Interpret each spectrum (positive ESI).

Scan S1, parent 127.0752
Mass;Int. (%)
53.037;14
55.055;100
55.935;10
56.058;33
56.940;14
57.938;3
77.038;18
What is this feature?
Composition C7H11O2+; not identified further. (p = 0.99). tR 0.8 min.
Assigned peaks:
  55.055: C4H7+ (C3H4O2 lost)
  77.038: C6H5+ (CH6O2 lost)
Possible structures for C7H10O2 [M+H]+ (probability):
  0.10 ethenyl 3-methylbut-2-enoate, C=COC(=O)C=C(C)C
  0.05 2-methylprop-1-enyl prop-2-enoate, C=CC(=O)OC=C(C)C
  0.85 not listed

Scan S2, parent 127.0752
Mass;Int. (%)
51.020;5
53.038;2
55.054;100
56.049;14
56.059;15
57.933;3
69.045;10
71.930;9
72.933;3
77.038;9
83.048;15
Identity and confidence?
Composition C7H11O2+; not identified further. (p = 0.99). tR 0.8 min.
Assigned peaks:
  55.054: C4H7+ (C3H4O2 lost)
  77.038: C6H5+ (CH6O2 lost)
  83.048: C5H7O+ (C2H4O lost)
Possible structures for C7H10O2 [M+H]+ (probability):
  0.09 ethenyl 3-methylbut-2-enoate, C=COC(=O)C=C(C)C
  0.05 2-methylprop-1-enyl prop-2-enoate, C=CC(=O)OC=C(C)C
  0.86 not listed

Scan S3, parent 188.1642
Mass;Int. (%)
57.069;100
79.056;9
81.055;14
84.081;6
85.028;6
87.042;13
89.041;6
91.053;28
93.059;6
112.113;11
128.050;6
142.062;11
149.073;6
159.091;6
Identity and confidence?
C10H22NO2+; most likely C10H21NO2 as [M+H]+. No structure assigned. (p = 0.90). tR 0.9 min.
Assigned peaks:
  57.069: C4H9+ (C6H13NO2 lost)
  84.081: C5H10N+ (C5H12O2 lost)
  85.028: C4H5O2+ (C6H17N lost)
  112.113: C7H14N+ (C3H8O2 lost)

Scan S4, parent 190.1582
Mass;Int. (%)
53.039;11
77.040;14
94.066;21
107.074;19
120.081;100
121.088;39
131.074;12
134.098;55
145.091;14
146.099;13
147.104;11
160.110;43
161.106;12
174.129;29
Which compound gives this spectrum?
Composition C13H20N+; not identified further. (p = 0.99). tR 1.1 min.
Assigned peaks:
  53.039: C4H5+ (C9H15N lost)
  77.040: C6H5+ (C7H15N lost)
  94.066: C6H8N+ (C7H12 lost)
  120.081: C8H10N+ (C5H10 lost)

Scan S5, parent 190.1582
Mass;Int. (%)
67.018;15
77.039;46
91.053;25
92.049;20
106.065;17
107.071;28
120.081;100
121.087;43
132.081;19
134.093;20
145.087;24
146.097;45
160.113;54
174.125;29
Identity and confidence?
Composition C13H20N+; not identified further. (p = 0.99). tR 1.1 min.
Assigned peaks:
  77.039: C6H5+ (C7H15N lost)
  91.053: C7H7+ (C6H13N lost)
  92.049: C6H6N+ (C7H14 lost)
  106.065: C7H8N+ (C6H12 lost)
  120.081: C8H10N+ (C5H10 lost)
  132.081: C9H10N+ (C4H10 lost)
  146.097: C10H12N+ (C3H8 lost)
  160.113: C11H14N+ (C2H6 lost)

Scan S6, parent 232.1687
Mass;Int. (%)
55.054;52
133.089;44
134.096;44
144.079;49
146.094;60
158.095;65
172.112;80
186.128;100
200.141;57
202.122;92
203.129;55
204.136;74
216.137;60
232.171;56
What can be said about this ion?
C15H22NO+; most likely C15H21NO as [M+H]+. No structure assigned. (p = 0.84). tR 1.1 min.
Assigned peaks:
  55.054: C4H7+ (C11H15NO lost)
  134.096: C9H12N+ (C6H10O lost)
  144.079: C10H10N+ (C5H12O lost)
  158.095: C11H12N+ (C4H10O lost)
  172.112: C12H14N+ (C3H8O lost)
  186.128: C13H16N+ (C2H6O lost)
  202.122: C13H16NO+ (C2H6 lost)
  204.136: C13H18NO+ (C2H4 lost)
  216.137: C14H18NO+ (CH4 lost)
  232.171: C15H22NO+ precursor

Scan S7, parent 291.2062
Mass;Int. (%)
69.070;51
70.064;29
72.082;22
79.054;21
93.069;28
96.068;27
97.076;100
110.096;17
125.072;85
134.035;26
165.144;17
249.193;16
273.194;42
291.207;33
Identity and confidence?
Formula only (level 4): C17H26N2O2, [M+H]+. tR 1.4 min.
Assigned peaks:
  69.070: C5H9+
  70.064: C4H8N+
  72.082: C4H10N+
  79.054: C6H7+
  93.069: C7H9+ (C10H18N2O2 lost)
  97.076: C5H9N2+ (C12H18O2 lost)
  110.096: C7H12N+ (C10H15NO2 lost)
  125.072: C6H9N2O+ (C11H18O lost)
  273.194: C17H25N2O+ (H2O lost)
  291.207: C17H27N2O2+ precursor

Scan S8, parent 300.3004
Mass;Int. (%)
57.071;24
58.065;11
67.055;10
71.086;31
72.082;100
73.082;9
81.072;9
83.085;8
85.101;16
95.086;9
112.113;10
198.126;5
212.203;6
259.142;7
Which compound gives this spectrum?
Best formula C17H37N3O as [M+H]+; not identified further. tR 1.5 min.
Assigned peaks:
  57.071: C4H9+
  58.065: C3H8N+
  67.055: C5H7+
  71.086: C5H11+
  72.082: C4H10N+
  83.085: C6H11+
  85.101: C6H13+
  95.086: C7H11+
  112.113: C7H14N+ (C10H24N2O lost)

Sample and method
Study organism: Marine sponges, algae and tunicates
Study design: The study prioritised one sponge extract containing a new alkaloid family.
Extract: n-BuOH partition of EtOH extract
Method: UPLC-QTOF MS/MS, Agilent 6545
Material: marine sponge n-BuOH extract
Title: Marine Specimens Lab
Accession: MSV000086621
